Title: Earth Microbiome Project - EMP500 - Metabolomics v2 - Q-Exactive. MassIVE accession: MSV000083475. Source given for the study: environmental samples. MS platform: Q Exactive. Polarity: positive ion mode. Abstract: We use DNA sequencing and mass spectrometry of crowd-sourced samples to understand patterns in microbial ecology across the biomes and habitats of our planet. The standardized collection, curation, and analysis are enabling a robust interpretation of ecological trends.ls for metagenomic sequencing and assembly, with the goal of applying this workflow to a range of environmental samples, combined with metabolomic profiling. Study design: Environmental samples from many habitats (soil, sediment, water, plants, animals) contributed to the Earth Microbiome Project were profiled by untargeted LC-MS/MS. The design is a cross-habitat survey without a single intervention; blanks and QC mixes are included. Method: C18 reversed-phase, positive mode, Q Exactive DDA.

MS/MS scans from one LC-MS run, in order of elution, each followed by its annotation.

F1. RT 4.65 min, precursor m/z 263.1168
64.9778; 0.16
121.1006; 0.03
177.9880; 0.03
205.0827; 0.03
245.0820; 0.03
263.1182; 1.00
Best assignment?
Unknown.

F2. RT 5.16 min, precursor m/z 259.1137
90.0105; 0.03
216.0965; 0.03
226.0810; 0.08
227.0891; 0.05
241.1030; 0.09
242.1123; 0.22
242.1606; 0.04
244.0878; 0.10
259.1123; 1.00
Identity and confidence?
Not annotated.

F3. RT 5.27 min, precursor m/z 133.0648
53.0391; 0.02
69.9603; 0.01
79.0544; 0.18 = C6H7+ (C3H2O lost)
89.0023; 0.01
95.0493; 0.03 = C6H7O+ (C3H2 lost)
96.9143; 0.01
103.0542; 0.08 = C8H7+ (CH2O lost)
105.0699; 0.75 = C8H9+ (CO lost)
123.0804; 0.29
133.0648; 1.00 = precursor
Best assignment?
Ion formula C9H9O+; adduct and structure open.
